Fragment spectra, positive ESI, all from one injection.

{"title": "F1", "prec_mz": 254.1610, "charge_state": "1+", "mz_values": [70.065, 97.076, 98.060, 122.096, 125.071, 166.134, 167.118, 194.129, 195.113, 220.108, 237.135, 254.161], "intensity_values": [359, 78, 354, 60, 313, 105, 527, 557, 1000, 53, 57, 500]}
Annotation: Ion formula C11H20N5O2+; adduct and structure open. It comes off at 337 s. CE 50.
Peak assignments: 70.065 = C4H8N+; 97.076 = C5H9N2+; 98.060 = C5H8NO+; 122.096 = C8H12N+; 125.071 = C6H9N2O+; 166.134 = C9H16N3+; 167.118 = C9H15N2O+; 194.129 = C10H16N3O+; 195.113 = C10H15N2O2+; 237.135 = C11H17N4O2+; 254.161 = C11H20N5O2+ (precursor)

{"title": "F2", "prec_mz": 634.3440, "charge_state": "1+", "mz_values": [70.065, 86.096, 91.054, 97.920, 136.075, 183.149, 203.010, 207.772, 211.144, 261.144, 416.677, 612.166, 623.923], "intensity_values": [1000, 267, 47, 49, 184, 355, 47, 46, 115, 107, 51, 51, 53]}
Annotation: C31H48N5O9+; most likely C31H47N5O9 as [M+H]+. No structure assigned. Likely class: Polypeptides. It comes off at 334 s. CE 50.
Peak assignments: 70.065 = C4H8N+; 86.096 = C5H12N+; 91.054 = C7H7+; 136.075 = C8H10NO+; 183.149 = C10H19N2O+; 211.144 = C11H19N2O2+; 261.144 = C11H21N2O5+

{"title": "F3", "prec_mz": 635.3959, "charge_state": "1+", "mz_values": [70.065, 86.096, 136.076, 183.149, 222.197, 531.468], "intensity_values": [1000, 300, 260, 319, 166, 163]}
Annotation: Ion formula C28H55N6O10+; adduct and structure open. This ion alone may not settle the call. It comes off at 335 s. CE 50.
Peak assignments: 70.065 = C4H8N+; 86.096 = C5H12N+; 136.076 = C8H10NO+; 183.149 = C10H19N2O+; 222.197 = C13H24N3+

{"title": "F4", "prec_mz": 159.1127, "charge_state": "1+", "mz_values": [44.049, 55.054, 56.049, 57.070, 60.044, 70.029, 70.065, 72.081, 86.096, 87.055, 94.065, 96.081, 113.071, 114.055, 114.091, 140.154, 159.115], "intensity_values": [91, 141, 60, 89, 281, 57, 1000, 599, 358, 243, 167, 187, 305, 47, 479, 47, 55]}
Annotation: Ion formula C7H15N2O2+; adduct and structure open. It comes off at 334 s. CE 50.
Peak assignments: 44.049 = C2H6N+; 55.054 = C4H7+; 56.049 = C3H6N+; 57.070 = C4H9+; 60.044 = C2H6NO+; 70.029 = C3H4NO+; 70.065 = C4H8N+; 72.081 = C4H10N+; 86.096 = C5H12N+; 87.055 = C3H7N2O+; 94.065 = C6H8N+; 96.081 = C6H10N+; 113.071 = C5H9N2O+; 114.055 = C5H8NO2+; 114.091 = C6H12NO+; 159.115 = C7H15N2O2+ (precursor)

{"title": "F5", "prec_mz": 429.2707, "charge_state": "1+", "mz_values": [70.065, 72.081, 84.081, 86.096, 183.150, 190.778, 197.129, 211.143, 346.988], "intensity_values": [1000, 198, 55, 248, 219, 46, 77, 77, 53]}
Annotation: C20H37N4O6+; most likely C20H36N4O6 as [M+H]+. No structure assigned. It comes off at 336 s. CE 50.
Ranked candidates for C20H36N4O6 [M+H]+: CCC(C)C(NC(=O)C1CCCN1C(=O)C(N)C(C)C)C(=O)NC(C(=O)O)C(C)O (in silico) 0.08; CC(C)CC(NC(=O)C1CCCN1C(=O)C(N)C(C)C)C(=O)NC(C(=O)O)C(C)O (in silico) 0.04; other 0.88
Peak assignments: 70.065 = C4H8N+; 72.081 = C4H10N+; 84.081 = C5H10N+; 86.096 = C5H12N+; 183.150 = C10H19N2O+; 197.129 = C10H17N2O2+

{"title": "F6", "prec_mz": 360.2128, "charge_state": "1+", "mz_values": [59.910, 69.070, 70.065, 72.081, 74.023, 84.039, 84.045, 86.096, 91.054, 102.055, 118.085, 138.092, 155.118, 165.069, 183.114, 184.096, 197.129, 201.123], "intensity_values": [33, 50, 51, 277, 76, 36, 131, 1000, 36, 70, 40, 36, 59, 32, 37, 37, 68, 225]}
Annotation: C16H30N3O6+; most likely C16H29N3O6 as [M+H]+. No structure assigned. It comes off at 337 s. CE 50.
Peak assignments: 69.070 = C5H9+; 70.065 = C4H8N+; 72.081 = C4H10N+; 74.023 = C2H4NO2+; 84.045 = C4H6NO+; 86.096 = C5H12N+; 102.055 = C4H8NO2+; 118.085 = C5H12NO2+; 155.118 = C8H15N2O+; 197.129 = C10H17N2O2+; 201.123 = C9H17N2O3+

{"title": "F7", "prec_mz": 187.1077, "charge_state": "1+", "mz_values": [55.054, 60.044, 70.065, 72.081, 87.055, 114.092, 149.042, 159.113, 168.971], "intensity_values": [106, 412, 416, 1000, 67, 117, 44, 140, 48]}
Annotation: Ion formula C8H15N2O3+; adduct and structure open. It comes off at 334 s. CE 50.
Peak assignments: 55.054 = C4H7+; 60.044 = C2H6NO+; 70.065 = C4H8N+; 72.081 = C4H10N+; 87.055 = C3H7N2O+; 114.092 = C6H12NO+; 159.113 = C7H15N2O2+

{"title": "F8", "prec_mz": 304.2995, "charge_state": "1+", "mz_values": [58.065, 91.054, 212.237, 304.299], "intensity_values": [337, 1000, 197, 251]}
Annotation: Ion formula C21H38N+; adduct and structure open. Likely class: Benzene and substituted derivatives. It comes off at 337 s. CE 50.
Peak assignments: 58.065 = C3H8N+; 91.054 = C7H7+; 212.237 = C14H30N+; 304.299 = C21H38N+ (precursor)

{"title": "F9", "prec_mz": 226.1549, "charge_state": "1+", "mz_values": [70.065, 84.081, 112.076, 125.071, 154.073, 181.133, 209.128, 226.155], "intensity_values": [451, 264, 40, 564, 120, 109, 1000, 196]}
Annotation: Ion formula C11H20N3O2+; adduct and structure open. Likely class: Carboxylic acids and derivatives. It comes off at 336 s. CE 50.
Peak assignments: 70.065 = C4H8N+; 84.081 = C5H10N+; 125.071 = C6H9N2O+; 154.073 = C7H10N2O2+•; 181.133 = C10H17N2O+; 209.128 = C11H17N2O2+; 226.155 = C11H20N3O2+ (precursor)

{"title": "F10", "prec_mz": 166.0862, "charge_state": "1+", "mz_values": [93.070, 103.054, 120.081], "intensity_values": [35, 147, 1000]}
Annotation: Phenylalanine, C9H11NO2, [M+H]+, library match (level 2). SMILES NC(Cc1ccccc1)C(=O)O. It comes off at 335 s. CE 50.
Peak assignments: 93.070 = C7H9+; 103.054 = C8H7+; 120.081 = C8H10N+

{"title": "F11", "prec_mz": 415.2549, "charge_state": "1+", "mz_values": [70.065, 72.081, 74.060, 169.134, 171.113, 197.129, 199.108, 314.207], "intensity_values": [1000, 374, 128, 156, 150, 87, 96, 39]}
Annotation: C19H35N4O6+; most likely C19H34N4O6 as [M+H]+. No structure assigned. It comes off at 334 s. CE 50.
Ranked candidates for C19H34N4O6 [M+H]+: CC(C)C(NC(=O)C(NC(=O)C1CCCN1C(=O)C(N)C(C)O)C(C)C)C(=O)O (in silico) 0.21; other 0.79
Peak assignments: 70.065 = C4H8N+; 72.081 = C4H10N+; 74.060 = C3H8NO+; 169.134 = C9H17N2O+; 171.113 = C8H15N2O2+; 197.129 = C10H17N2O2+; 199.108 = C9H15N2O3+

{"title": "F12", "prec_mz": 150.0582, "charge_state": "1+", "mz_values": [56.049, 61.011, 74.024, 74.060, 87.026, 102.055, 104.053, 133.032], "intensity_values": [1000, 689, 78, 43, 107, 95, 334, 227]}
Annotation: [M+H]+, C5H11NO2S, CSCCC(N)C(=O)O, Methionine [level 2] No standard was run, so an isomer is possible. It comes off at 336 s. CE 50.
Peak assignments: 56.049 = C3H6N+; 61.011 = C2H5S+; 74.024 = C2H4NO2+; 74.060 = C3H8NO+; 87.026 = C4H7S+; 102.055 = C4H8NO2+; 104.053 = C4H10NS+; 133.032 = C5H9O2S+

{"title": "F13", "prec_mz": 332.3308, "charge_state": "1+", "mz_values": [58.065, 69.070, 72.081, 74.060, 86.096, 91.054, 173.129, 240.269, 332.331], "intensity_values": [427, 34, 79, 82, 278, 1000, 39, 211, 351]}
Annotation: Ion formula C23H42N+; adduct and structure open. It comes off at 337 s. CE 50.
Peak assignments: 58.065 = C3H8N+; 72.081 = C4H10N+; 86.096 = C5H12N+; 91.054 = C7H7+; 240.269 = C16H34N+; 332.331 = C23H42N+ (precursor)

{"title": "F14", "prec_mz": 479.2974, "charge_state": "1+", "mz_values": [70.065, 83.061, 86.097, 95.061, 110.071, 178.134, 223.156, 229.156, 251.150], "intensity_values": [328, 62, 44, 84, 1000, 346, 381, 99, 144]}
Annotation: Ion formula C23H39N6O5+; adduct and structure open. Likely class: Polypeptides. It comes off at 336 s. CE 50.
Peak assignments: 70.065 = C4H8N+; 83.061 = C4H7N2+; 86.097 = C5H12N+; 95.061 = C5H7N2+; 110.071 = C5H8N3+; 178.134 = C10H16N3+; 223.156 = C11H19N4O+; 251.150 = C12H19N4O2+

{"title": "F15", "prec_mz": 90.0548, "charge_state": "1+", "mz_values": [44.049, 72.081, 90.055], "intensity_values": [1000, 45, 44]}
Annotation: Ion formula C3H8NO2+; adduct and structure open. May be an in-source fragment. It comes off at 334 s. CE 50.
Peak assignments: 44.049 = C2H6N+; 90.055 = C3H8NO2+ (precursor)

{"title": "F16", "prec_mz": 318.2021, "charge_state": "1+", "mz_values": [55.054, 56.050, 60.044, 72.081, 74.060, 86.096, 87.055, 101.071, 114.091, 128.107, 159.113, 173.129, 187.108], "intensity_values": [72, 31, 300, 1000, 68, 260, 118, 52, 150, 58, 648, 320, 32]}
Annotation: C14H28N3O5+; most likely C14H27N3O5 as [M+H]+. No structure assigned. Likely class: Carboxylic acids and derivatives. It comes off at 334 s. CE 50.
Ranked candidates for C14H27N3O5 [M+H]+: Ser-Val-Leu, CC(C)CC(NC(=O)C(NC(=O)C(N)CO)C(C)C)C(=O)O 0.12; Ser-Leu-Val, CC(C)CC(NC(=O)C(N)CO)C(=O)NC(C(=O)O)C(C)C 0.06; Ser-Val-Ile, CCC(C)C(NC(=O)C(NC(=O)C(N)CO)C(C)C)C(=O)O 0.04; other 0.78
Peak assignments: 55.054 = C4H7+; 60.044 = C2H6NO+; 72.081 = C4H10N+; 74.060 = C3H8NO+; 86.096 = C5H12N+; 87.055 = C3H7N2O+; 101.071 = C4H9N2O+; 114.091 = C6H12NO+; 128.107 = C7H14NO+; 159.113 = C7H15N2O2+; 173.129 = C8H17N2O2+

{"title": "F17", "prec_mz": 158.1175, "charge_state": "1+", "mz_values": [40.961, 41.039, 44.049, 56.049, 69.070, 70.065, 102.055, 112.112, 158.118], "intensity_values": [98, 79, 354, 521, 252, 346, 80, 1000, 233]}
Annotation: C8H16NO2+; most likely C8H15NO2 as [M+H]+. No structure assigned. It comes off at 336 s. CE 50.
Ranked candidates for C8H15NO2 [M+H]+: 2-(ethenylamino)-4-methylpentanoic acid, C=CNC(CC(C)C)C(=O)O 0.15; 2-methyl-4-(2-methylpropyl)-1,3-oxazolidin-5-one, CC(C)CC1NC(C)OC1=O 0.09; 2-(pentylideneamino)propanoic acid, CCCCC=NC(C)C(=O)O 0.06; C=CNC(C(=O)O)C(C)CC (in silico) 0.05; other 0.65
Peak assignments: 41.039 = C3H5+; 44.049 = C2H6N+; 56.049 = C3H6N+; 69.070 = C5H9+; 70.065 = C4H8N+; 102.055 = C4H8NO2+; 112.112 = C7H14N+; 158.118 = C8H16NO2+ (precursor)

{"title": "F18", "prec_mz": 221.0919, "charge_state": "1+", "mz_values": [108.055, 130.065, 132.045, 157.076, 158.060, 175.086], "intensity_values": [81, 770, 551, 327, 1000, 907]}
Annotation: C11H13N2O3+; most likely C11H12N2O3 as [M+H]+. No structure assigned. It comes off at 335 s. CE 50.
Ranked candidates for C11H12N2O3 [M+H]+: Oxindolylalanine, NC(CC1C(=O)Nc2ccccc21)C(=O)O 0.37; O=C(O)C1CC2c3ccccc3NOC2N1 0.04; 2-(3-amino-2-oxo-3,4-dihydro-1H-quinolin-4-yl)acetic acid, NC1C(=O)Nc2ccccc2C1CC(=O)O 0.04; O=C(O)C1CC2(O)c3ccccc3NC2N1 0.03; other 0.52
Peak assignments: 130.065 = C9H8N+; 132.045 = C8H6NO+; 157.076 = C10H9N2+; 158.060 = C10H8NO+; 175.086 = C10H11N2O+

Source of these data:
Mass spectrometer: Thermo Orbitrap Exploris 240
Run type: pooled QC
Sample: material: Bacterial cells
Study: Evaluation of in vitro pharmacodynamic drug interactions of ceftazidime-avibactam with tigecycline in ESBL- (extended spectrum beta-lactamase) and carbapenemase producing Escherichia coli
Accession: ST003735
